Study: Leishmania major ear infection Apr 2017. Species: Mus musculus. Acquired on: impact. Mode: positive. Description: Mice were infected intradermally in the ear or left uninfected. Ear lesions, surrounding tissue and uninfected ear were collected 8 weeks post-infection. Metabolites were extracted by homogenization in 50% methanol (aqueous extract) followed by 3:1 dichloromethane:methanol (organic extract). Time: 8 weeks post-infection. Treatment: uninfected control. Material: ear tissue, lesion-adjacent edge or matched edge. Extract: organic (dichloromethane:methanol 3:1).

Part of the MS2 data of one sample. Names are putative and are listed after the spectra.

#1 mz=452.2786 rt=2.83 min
83.091:16 93.077:17 98.990:23 125.005:18 280.265:20[C18H34NO+] 311.260:100[C19H35O3+] 312.267:16 406.234:14[C19H37NO6P+ (loss of C2H6O)] 450.294:27 452.275:23[precursor]
#2 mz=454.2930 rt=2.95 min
85.108:11 95.092:9 98.988:16 184.076:11[C12H10NO+] 190.967:7 282.281:25[C18H36NO+] 313.275:100[C19H37O3+] 314.281:20 436.283:8[C21H43NO6P+ (loss of H2O)] 454.295:18[precursor]
#3 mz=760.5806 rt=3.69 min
86.104:16 95.095:1 98.989:2 104.112:2 125.005:15 143.015:1 184.077:100[C12H10NO+] 185.082:4 354.413:1 760.586:2[precursor]
#4 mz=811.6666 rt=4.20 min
86.103:24 87.106:1 91.061:1 104.113:2 109.108:1 125.005:16 146.989:1 184.077:100[C12H10NO+] 185.081:4 627.534:2
#5 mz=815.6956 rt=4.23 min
86.103:17 87.107:1 104.114:2 125.005:15 184.077:100[C12H10NO+] 185.081:6 186.080:1 341.302:1 627.534:1
#6 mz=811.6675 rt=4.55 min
86.103:21 104.114:2 125.005:14 146.986:2 184.077:100[C12H10NO+] 185.081:5
#7 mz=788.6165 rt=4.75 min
81.077:1 86.103:26 95.093:1 104.113:2 125.005:20 184.078:100[C12H10NO+] 185.082:5 451.379:2 786.600:1 788.618:3[precursor]
#8 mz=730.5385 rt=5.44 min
83.093:2 86.103:26 98.991:2 104.115:2 125.005:19 143.014:2 184.077:100[C12H10NO+] 185.081:6 339.295:2 730.536:2[precursor]
#9 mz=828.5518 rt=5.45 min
86.103:41 91.060:6 93.077:3 95.093:5 125.005:18 146.986:15[C4H4O4P+] 184.077:100[C12H10NO+] 185.081:3 645.485:6 828.551:6[precursor]
#10 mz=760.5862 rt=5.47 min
81.076:2 86.103:21 93.077:1 98.991:2 104.112:2 125.005:17 184.077:100[C12H10NO+] 185.081:7 757.573:1 760.585:3[precursor]
#11 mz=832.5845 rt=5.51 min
81.076:2 86.103:18 95.091:1 104.112:2 125.005:12 146.988:5 184.077:100[C12H10NO+] 185.081:5 829.554:2 832.587:5[precursor]
#12 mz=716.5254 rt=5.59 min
81.078:9 85.108:7 86.104:33 93.077:6 95.092:13 109.106:7 125.005:14 184.077:100[C12H10NO+] 575.503:32[C37H67O4+] 576.503:14
#13 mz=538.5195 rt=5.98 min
81.078:6 82.072:12 93.076:6 96.086:11 195.858:6 252.271:18[C17H34N+] 264.271:100[C18H34N+] 265.275:22 282.283:25 536.611:21
#14 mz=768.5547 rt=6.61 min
81.078:11 86.103:27 91.061:6 95.093:7 104.114:6 120.972:10 125.007:17 164.013:6 184.078:100[C12H10NO+] 627.534:6[C41H71O4+]
#15 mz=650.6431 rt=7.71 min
79.060:12 81.077:17 82.073:29 83.092:20 236.241:82 237.240:17 250.256:34[C17H32N+] 252.272:22 254.253:16 264.271:100[C18H34N+]
#16 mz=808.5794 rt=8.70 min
81.077:7 83.092:6 86.103:34 95.092:12 120.971:11 125.005:12 146.987:14 184.077:100[C12H10NO+] 208.000:7 627.533:10
#17 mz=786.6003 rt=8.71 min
81.077:5 86.104:34 95.091:3 104.113:2 125.005:23 146.987:2 184.077:100[C12H10NO+] 185.081:4 603.538:3 786.591:3

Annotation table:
1 (452.2786): Lipid: LPE 16:1 (C21H42NO7P, [M+H]+). The chain is known only by its carbons and double bonds.
2 (454.2930): The ion is C21H45NO7P+.
3 (760.5806): C42H83NO8P+; most likely C42H82NO8P as [M+H]+. No structure assigned.
4 (811.6666): C47H92N2O6P+; most likely C47H91N2O6P as [M+H]+. No structure assigned.
5 (815.6956): C47H96N2O6P+; most likely C47H95N2O6P as [M+H]+. No structure assigned.
6 (811.6675): C47H92N2O6P+; most likely C47H91N2O6P as [M+H]+. No structure assigned. Class: Sphingolipids.
7 (788.6165): C44H87NO8P+; most likely C44H86NO8P as [M+H]+. No structure assigned.
8 (730.5385): The ion is C40H77NO8P+. Class: Glycerophospholipids.
9 (828.5518): C48H79NO8P+; most likely C48H78NO8P as [M+H]+. No structure assigned. Class: Glycerophospholipids.
10 (760.5862): Lipid PC 34:1 (C42H82NO8P, [M+H]+), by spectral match. Sum composition; the individual chains are not resolved.
11 (832.5845): C48H83NO8P+; most likely C48H82NO8P as [M+H]+. No structure assigned. Class: Glycerophospholipids.
12 (716.5254): The ion is C39H75NO8P+.
13 (538.5195): Cer 18:1;O2/16:0, C34H67NO3, [M+H]+; ceramide by its class-specific fragments. Double-bond positions are not determined.
14 (768.5547): The ion is C43H79NO8P+. Class: Glycerophospholipids.
15 (650.6431): ceramide; Cer 42:1;O2; C42H83NO3; [M+H]+.
16 (808.5794): The ion is C44H84NNaO8P+. Another ion of the same compound would help confirm this.
17 (786.6003): The ion is C44H85NO8P+.
